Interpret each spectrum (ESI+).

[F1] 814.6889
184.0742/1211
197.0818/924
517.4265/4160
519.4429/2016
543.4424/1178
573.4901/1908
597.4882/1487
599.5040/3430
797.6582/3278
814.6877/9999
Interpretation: Composition C51H92NO6+; not identified further. Class: Glycerolipids. (p = 0.97). tR 571 s.
Peak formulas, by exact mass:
- 184.0742: C9H12O4+•
- 197.0818: C10H13O4+
- 517.4265: C33H57O4+
- 519.4429: C33H59O4+
- 543.4424: C35H59O4+
- 573.4901: C37H65O4+
- 597.4882: C39H65O4+
- 599.5040: C39H67O4+
- 814.6877: precursor

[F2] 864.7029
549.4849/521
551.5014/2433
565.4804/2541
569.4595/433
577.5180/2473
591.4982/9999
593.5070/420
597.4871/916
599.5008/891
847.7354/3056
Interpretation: Tentative composition C55H94NO6+. tR 575 s.
Peak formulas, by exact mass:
- 551.5014: C35H67O4+
- 565.4804: C35H65O5+
- 569.4595: C37H61O4+
- 577.5180: C37H69O4+
- 591.4982: C37H67O5+
- 597.4871: C39H65O4+
- 599.5008: C39H67O4+

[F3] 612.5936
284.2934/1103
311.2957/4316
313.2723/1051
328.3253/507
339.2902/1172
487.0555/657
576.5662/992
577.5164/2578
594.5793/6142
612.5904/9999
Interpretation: Composition C38H78NO4+; not identified further. (p = 0.99). tR 576 s.
Possible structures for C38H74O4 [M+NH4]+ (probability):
- Glycol distearate, CCCCCCCCCCCCCCCCCC(=O)OCCOC(=O)CCCCCCCCCCCCCCCCC: 0.23
- something else: 0.77
Peak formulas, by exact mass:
- 284.2934: C18H38NO+
- 311.2957: C20H39O2+
- 313.2723: C19H37O3+
- 594.5793: C38H76NO3+ loss of H2O
- 612.5904: precursor

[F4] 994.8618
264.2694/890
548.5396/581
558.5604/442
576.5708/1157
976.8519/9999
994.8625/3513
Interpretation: Likely formula C60H115NO9 ([M+H]+, ion C60H116NO9+). (p = 0.91). tR 578 s.
Possible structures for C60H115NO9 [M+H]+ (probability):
- CCCCCCCCCCCCCC=CC(O)C(COC1OC(CO)C(O)C(O)C1OC(=O)CCCCCCCCCCCCCCC)NC(=O)CCCCCCCCCCCCCCCCCCC (in silico): 0.17
- CCCCCCCCCCCCCC=CC(O)C(COC1OC(COC(=O)CCCCCCCCCCCCCCC)C(O)C(O)C1O)NC(=O)CCCCCCCCCCCCCCCCCCC (in silico): 0.04
- something else: 0.79
Peak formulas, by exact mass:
- 264.2694: C18H34N+
- 548.5396: C36H70NO2+
- 558.5604: C38H72NO+
- 576.5708: C38H74NO2+
- 976.8519: C60H114NO8+ loss of H2O
- 994.8625: precursor

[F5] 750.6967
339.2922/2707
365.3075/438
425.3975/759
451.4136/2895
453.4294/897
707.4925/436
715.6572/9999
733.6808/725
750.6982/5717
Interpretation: Composition C47H92NO5+; not identified further. Class: Glycerolipids. (p = 1.00). tR 584 s.
Peak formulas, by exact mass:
- 365.3075: C23H41O3+
- 425.3975: C27H53O3+
- 451.4136: C29H55O3+
- 453.4294: C29H57O3+
- 715.6572: C47H87O4+ loss of H2O + NH3
- 750.6982: precursor

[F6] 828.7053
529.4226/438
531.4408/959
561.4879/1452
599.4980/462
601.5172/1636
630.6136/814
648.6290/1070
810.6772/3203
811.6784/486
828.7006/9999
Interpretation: The ion is best explained as C52H94NO6+. tR 587 s.
Peak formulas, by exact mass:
- 529.4226: C34H57O4+
- 531.4408: C34H59O4+
- 561.4879: C36H65O4+
- 601.5172: C39H69O4+
- 630.6136: C46H78+•
- 648.6290: C42H82NO3+
- 810.6772: C52H90O6+•
- 828.7006: precursor

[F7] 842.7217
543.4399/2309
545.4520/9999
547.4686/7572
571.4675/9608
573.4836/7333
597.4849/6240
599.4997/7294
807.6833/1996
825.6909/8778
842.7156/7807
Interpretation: Precursor ion composition C53H96NO6+; no structure assigned. tR 587 s.
Peak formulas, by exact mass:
- 543.4399: C35H59O4+
- 597.4849: C39H65O4+
- 807.6833: C53H91O5+ loss of H2O + NH3
- 842.7156: precursor

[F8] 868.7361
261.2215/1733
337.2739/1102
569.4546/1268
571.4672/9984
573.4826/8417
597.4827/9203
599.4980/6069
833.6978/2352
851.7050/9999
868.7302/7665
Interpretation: Level 4: C55H98NO6+. tR 590 s.
Peak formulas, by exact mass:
- 261.2215: C18H29O+
- 337.2739: C21H37O3+
- 569.4546: C37H61O4+
- 833.6978: C55H93O5+ loss of H2O + NH3

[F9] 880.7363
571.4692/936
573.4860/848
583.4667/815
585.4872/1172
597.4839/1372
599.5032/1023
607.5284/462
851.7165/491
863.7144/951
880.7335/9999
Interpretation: [M+NH4]+ of TG 53:7, C56H94O6 (rule-based lipid annotation). tR 590 s.
Peak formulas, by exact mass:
- 573.4860: C37H65O4+
- 585.4872: C38H65O4+
- 599.5032: C39H67O4+
- 607.5284: C38H71O5+
- 851.7165: C55H95O6+ loss of CH3N
- 863.7144: C56H95O6+ loss of NH3
- 880.7335: precursor

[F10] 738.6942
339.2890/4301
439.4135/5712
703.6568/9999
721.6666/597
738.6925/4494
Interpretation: Head-group and chain ions give diacylglycerol: DG 18:1_25:0, C46H88O5, [M+NH4]+. tR 591 s.
Peak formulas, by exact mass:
- 339.2890: C21H39O3+
- 439.4135: C28H55O3+
- 703.6568: C46H87O4+ loss of H2O + NH3
- 738.6925: precursor

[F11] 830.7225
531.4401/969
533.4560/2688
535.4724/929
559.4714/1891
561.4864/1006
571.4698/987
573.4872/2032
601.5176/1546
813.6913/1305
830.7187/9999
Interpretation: Composition C52H96NO6+; not identified further. (p = 0.99). tR 594 s.
Peak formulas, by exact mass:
- 531.4401: C34H59O4+
- 533.4560: C34H61O4+
- 535.4724: C34H63O4+
- 559.4714: C36H63O4+
- 561.4864: C36H65O4+
- 571.4698: C37H63O4+
- 573.4872: C37H65O4+
- 601.5176: C39H69O4+
- 830.7187: precursor

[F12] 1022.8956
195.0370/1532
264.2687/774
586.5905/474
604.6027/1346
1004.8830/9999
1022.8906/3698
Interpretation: Likely formula C62H119NO9 ([M+H]+, ion C62H120NO9+). (p = 0.95). tR 595 s.
Possible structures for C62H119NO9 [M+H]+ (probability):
- CCCCCCCCCCCCCC=CC(O)C(COC1OC(CO)C(O)C(O)C1OC(=O)CCCCCCCCCCCCCCC)NC(=O)CCCCCCCCCCCCCCCCCCCCC (in silico): 0.20
- CCCCCCCCCCCCCC=CC(O)C(COC1OC(COC(=O)CCCCCCCCCCCCCCC)C(O)C(O)C1O)NC(=O)CCCCCCCCCCCCCCCCCCCCC (in silico): 0.04
- something else: 0.76
Peak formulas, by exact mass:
- 264.2687: C18H34N+
- 586.5905: C40H76NO+
- 604.6027: C40H78NO2+
- 1004.8830: C62H118NO8+ loss of H2O
- 1022.8906: precursor

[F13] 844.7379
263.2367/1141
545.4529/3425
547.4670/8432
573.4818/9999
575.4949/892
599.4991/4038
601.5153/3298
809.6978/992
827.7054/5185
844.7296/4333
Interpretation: Level 4: C53H98NO6+. tR 597 s.
Peak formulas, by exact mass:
- 263.2367: C18H31O+

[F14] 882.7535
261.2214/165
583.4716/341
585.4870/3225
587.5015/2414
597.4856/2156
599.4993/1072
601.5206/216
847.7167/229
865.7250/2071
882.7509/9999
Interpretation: [M+NH4]+ of TG 53:6, C56H96O6 (rule-based lipid annotation). tR 600 s.
Peak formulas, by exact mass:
- 261.2214: C18H29O+
- 583.4716: C38H63O4+
- 585.4870: C38H65O4+
- 587.5015: C38H67O4+
- 597.4856: C39H65O4+
- 601.5206: C39H69O4+
- 847.7167: C56H95O5+ loss of H2O + NH3
- 865.7250: C56H97O6+ loss of NH3
- 882.7509: precursor

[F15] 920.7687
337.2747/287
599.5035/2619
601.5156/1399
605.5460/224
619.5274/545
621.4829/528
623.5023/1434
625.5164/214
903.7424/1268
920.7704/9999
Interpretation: Lipid: TG 56:8 (C59H98O6, [M+NH4]+). Sum composition; the individual chains are not resolved. tR 603 s.
Peak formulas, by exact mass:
- 337.2747: C21H37O3+
- 599.5035: C39H67O4+
- 619.5274: C39H71O5+
- 623.5023: C41H67O4+
- 625.5164: C41H69O4+
- 903.7424: C59H99O6+ loss of NH3
- 920.7704: precursor

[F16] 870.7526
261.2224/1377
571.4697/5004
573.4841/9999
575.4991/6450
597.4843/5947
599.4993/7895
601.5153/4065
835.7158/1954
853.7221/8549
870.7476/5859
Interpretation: Level 4: C55H100NO6+. tR 605 s.
Peak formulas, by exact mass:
- 261.2224: C18H29O+
- 571.4697: C37H63O4+
- 835.7158: C55H95O5+ loss of H2O + NH3
- 870.7476: precursor

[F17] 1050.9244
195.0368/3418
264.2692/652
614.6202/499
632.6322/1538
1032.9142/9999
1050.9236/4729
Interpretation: Likely formula C64H123NO9 ([M+H]+, ion C64H124NO9+). (p = 0.95). tR 610 s.
Possible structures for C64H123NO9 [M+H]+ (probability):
- CCCCCCCCCCCCCC=CC(O)C(COC1OC(CO)C(O)C(O)C1OC(=O)CCCCCCCCCCCCCCC)NC(=O)CCCCCCCCCCCCCCCCCCCCCCC (in silico): 0.17
- CCCCCCCCCCCCCC=CC(O)C(COC1OC(COC(=O)CCCCCCCCCCCCCCC)C(O)C(O)C1O)NC(=O)CCCCCCCCCCCCCCCCCCCCCCC (in silico): 0.06
- something else: 0.77
Peak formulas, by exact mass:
- 264.2692: C18H34N+
- 632.6322: C42H82NO2+
- 1032.9142: C64H122NO8+ loss of H2O
- 1050.9236: precursor

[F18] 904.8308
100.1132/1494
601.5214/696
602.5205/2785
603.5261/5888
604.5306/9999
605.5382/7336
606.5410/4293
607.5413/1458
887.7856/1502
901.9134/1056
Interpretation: Composition C57H110NO6+; not identified further. Class: Glycerolipids. (p = 0.94). tR 623 s.
Peak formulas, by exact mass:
- 603.5261: C38H69NO4+•
- 604.5306: C38H70NO4+
- 605.5382: C38H71NO4+•

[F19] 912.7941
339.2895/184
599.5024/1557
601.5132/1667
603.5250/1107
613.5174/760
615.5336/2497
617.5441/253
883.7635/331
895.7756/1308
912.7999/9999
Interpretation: Composition C58H106NO6+; not identified further. (p = 0.99). tR 626 s.
Peak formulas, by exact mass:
- 339.2895: C21H39O3+
- 599.5024: C39H67O4+
- 603.5250: C38H69NO4+•
- 613.5174: C40H69O4+
- 615.5336: C40H71O4+
- 883.7635: C56H101NO6+•
- 895.7756: C58H103O6+ loss of NH3
- 912.7999: precursor

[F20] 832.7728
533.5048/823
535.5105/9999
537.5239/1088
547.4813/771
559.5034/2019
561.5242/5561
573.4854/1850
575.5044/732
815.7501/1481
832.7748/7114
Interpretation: Tentative composition C53H102NO5+. tR 635 s.
Peak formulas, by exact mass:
- 535.5105: C35H67O3+
- 537.5239: C35H69O3+
- 561.5242: C37H69O3+
- 575.5044: C37H67O4+
- 815.7501: C53H99O5+ loss of NH3
- 832.7748: precursor

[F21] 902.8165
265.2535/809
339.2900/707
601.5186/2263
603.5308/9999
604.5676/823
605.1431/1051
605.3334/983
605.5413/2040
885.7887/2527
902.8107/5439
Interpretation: Level 4: C57H108NO6+. tR 638 s.
Peak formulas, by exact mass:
- 265.2535: C18H33O+
- 339.2900: C21H39O3+
- 601.5186: C39H69O4+
- 604.5676: C39H74NO3+
- 605.5413: C38H71NO4+•
- 885.7887: C57H105O6+ loss of NH3
- 902.8107: precursor

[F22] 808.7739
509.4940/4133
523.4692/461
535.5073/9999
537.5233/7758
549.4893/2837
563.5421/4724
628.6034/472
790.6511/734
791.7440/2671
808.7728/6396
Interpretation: Likely formula C51H98O5 ([M+NH4]+, ion C51H102NO5+). Class: Glycerolipids. (p = 0.99). tR 648 s.
Peak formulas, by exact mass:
- 509.4940: C33H65O3+
- 535.5073: C35H67O3+
- 537.5233: C35H69O3+
- 563.5421: C37H71O3+
- 808.7728: precursor

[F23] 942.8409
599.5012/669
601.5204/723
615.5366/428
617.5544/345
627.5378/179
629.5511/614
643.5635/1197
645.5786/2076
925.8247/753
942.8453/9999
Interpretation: Lipid TG 57:4 (C60H108O6, [M+NH4]+), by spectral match. Only the total of carbons and double bonds is known. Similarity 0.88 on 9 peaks. tR 652 s.
Peak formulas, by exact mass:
- 599.5012: C39H67O4+
- 601.5204: C39H69O4+
- 617.5544: C40H73O4+
- 627.5378: C41H71O4+
- 629.5511: C41H73O4+
- 643.5635: C42H75O4+
- 645.5786: C42H77O4+
- 942.8453: precursor

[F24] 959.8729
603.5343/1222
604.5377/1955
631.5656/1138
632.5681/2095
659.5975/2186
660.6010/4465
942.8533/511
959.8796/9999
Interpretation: Tentative composition C60H115N2O6+. Another ion of the same compound would help confirm this. (p = 0.82). tR 662 s.
Peak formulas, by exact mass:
- 942.8533: C60H112NO6+ loss of NH3
- 959.8796: precursor

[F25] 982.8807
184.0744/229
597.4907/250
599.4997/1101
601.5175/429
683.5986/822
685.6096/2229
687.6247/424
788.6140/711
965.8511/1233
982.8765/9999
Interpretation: [M+NH4]+ of TG 60:5, C63H112O6 (rule-based lipid annotation). Only the total of carbons and double bonds is known. tR 662 s.
Peak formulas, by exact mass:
- 597.4907: C39H65O4+
- 601.5175: C39H69O4+
- 683.5986: C45H79O4+
- 685.6096: C45H81O4+
- 965.8511: C63H113O6+ loss of NH3
- 982.8765: precursor

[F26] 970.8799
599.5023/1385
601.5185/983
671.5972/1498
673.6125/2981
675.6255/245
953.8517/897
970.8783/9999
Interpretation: Level 3: TG 59:4 | C62H112O6 | [M+NH4]+. Only the total of carbons and double bonds is known. tR 665 s.
Peak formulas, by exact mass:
- 599.5023: C39H67O4+
- 601.5185: C39H69O4+
- 671.5972: C44H79O4+
- 673.6125: C44H81O4+
- 675.6255: C44H83O4+
- 953.8517: C62H113O6+ loss of NH3
- 970.8783: precursor

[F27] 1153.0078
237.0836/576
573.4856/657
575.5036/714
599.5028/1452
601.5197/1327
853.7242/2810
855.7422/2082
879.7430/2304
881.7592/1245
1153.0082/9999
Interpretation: Composition C73H134NO8+; not identified further. Class: Glycerolipids. (p = 0.98). tR 665 s.
Peak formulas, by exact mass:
- 853.7242: C55H97O6+
- 855.7422: C55H99O6+
- 879.7430: C57H99O6+
- 881.7592: C57H101O6+
- 1153.0082: precursor

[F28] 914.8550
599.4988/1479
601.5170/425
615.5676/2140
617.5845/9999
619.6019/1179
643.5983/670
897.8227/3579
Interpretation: Likely formula C59H108O5 ([M+NH4]+, ion C59H112NO5+). Class: Glycerolipids. (p = 0.93). tR 666 s.
Peak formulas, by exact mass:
- 601.5170: C39H69O4+
- 617.5845: C41H77O3+
- 619.6019: C41H79O3+
- 897.8227: C59H109O5+ loss of NH3

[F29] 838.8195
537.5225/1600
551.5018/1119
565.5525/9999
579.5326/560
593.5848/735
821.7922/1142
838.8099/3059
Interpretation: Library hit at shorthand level: TG O-50:0 | C53H104O5 | [M+NH4]+. Class: ether triacylglycerol. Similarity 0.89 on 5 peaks. tR 674 s.
Peak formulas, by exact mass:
- 537.5225: C35H69O3+
- 593.5848: C39H77O3+

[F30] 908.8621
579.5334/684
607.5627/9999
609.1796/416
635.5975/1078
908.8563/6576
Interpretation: [M+NH4]+ of TG 54:0, C57H110O6 (rule-based lipid annotation). Only the total of carbons and double bonds is known. tR 677 s.
Peak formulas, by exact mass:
- 579.5334: C37H71O4+
- 635.5975: C41H79O4+
- 908.8563: precursor

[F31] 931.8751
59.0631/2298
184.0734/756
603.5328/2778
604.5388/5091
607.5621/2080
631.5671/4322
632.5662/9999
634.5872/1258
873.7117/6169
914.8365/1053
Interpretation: Composition C59H115N2O5+; not identified further. Another ion of the same compound would help confirm this. (p = 0.92). tR 677 s.
Peak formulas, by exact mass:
- 603.5328: C39H71O4+
- 631.5671: C41H75O4+
- 632.5662: C40H74NO4+

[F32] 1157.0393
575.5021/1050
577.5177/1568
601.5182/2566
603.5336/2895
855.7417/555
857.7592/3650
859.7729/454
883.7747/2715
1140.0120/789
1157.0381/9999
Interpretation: Likely formula C73H134O8 ([M+NH4]+, ion C73H138NO8+). Class: Glycerolipids. (p = 0.97). tR 685 s.
Possible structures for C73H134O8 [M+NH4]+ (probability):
- CCCCCC=CCC=CCCCCCCCC(=O)OC(COC(=O)CCCCCCCC=CCCCCCCCC)COC(=O)CCCCCC(CCCCCCCCCCC)OC(=O)CCCCCCCCCCCCCCC (in silico): 0.06
- CCCCCC=CCC=CCCCCCCCC(=O)OC(COC(=O)CCCCCCCC=CCCCCCCCC)COC(=O)CCCCCCCC(CCCCCCCCC)OC(=O)CCCCCCCCCCCCCCC (in silico): 0.05
- CCCCCC=CCC=CCCCCCCCC(=O)OC(COC(=O)CCCCCCCC=CCCCCCCCC)COC(=O)CCCC(CCCCCCCCCCCCC)OC(=O)CCCCCCCCCCCCCCC (in silico): 0.03
- something else: 0.86
Peak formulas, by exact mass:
- 855.7417: C55H99O6+
- 857.7592: C55H101O6+
- 859.7729: C55H103O6+
- 883.7747: C57H103O6+
- 1140.0120: C73H135O8+ loss of NH3
- 1157.0381: precursor

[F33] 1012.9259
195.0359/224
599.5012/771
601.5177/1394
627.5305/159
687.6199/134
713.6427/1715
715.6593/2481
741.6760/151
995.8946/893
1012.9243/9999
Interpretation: Composition C65H122NO6+; not identified further. Class: Glycerolipids. (p = 1.00). tR 687 s.
Peak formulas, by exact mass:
- 599.5012: C39H67O4+
- 601.5177: C39H69O4+
- 713.6427: C47H85O4+
- 715.6593: C47H87O4+
- 741.6760: C49H89O4+
- 1012.9243: precursor

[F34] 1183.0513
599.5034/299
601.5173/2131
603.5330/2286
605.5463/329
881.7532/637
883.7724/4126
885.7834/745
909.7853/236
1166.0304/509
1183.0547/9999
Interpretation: Likely formula C75H136O8 ([M+NH4]+, ion C75H140NO8+). Class: Glycerolipids. (p = 0.94). tR 688 s.
Peak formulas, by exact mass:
- 881.7532: C56H99NO6+•
- 883.7724: C57H103O6+
- 885.7834: C56H103NO6+•
- 1166.0304: C75H137O8+ loss of NH3
- 1183.0547: precursor

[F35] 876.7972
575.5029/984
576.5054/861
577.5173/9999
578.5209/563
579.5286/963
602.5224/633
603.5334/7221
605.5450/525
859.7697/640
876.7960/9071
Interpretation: triacylglycerol; TG 52:2; C55H102O6; [M+NH4]+. Only the total of carbons and double bonds is known. tR 689 s.
Peak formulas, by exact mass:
- 575.5029: C37H67O4+
- 577.5173: C37H69O4+
- 603.5334: C39H71O4+
- 876.7960: precursor

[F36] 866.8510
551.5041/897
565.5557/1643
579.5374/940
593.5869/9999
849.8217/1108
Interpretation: Tentative composition C55H112NO5+. tR 692 s.
Peak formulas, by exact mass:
- 565.5557: C37H73O3+
- 593.5869: C39H77O3+

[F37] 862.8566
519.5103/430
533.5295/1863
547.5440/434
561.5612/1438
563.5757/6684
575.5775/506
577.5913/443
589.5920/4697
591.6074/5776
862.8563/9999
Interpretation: Formula C56H108O4 ([M+NH4]+), rings plus double bonds: 3. No structure assigned. tR 704 s.
Peak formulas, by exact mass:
- 533.5295: C36H69O2+
- 547.5440: C37H71O2+
- 561.5612: C38H73O2+
- 563.5757: C38H75O2+
- 575.5775: C39H75O2+
- 577.5913: C39H77O2+
- 589.5920: C40H77O2+
- 591.6074: C40H79O2+
- 862.8563: precursor

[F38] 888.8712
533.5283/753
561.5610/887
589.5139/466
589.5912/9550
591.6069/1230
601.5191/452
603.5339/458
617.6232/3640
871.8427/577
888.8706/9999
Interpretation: C58H114NO4+ fits the precursor and fragments; [M+NH4]+ of C58H110O4. Structure not assigned. tR 705 s.
Peak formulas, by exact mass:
- 533.5283: C36H69O2+
- 561.5610: C38H73O2+
- 589.5912: C40H77O2+
- 591.6069: C40H79O2+
- 617.6232: C42H81O2+
- 888.8706: precursor

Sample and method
Species: Mus musculus
Run details: genotype: db/+ heterozygote; treatment: high-fat diet (54% kcal lard); strain: BKS (C57BLKS/J); method: QTOF positive mode; material: sciatic nerve; time: 36 weeks of age
Title: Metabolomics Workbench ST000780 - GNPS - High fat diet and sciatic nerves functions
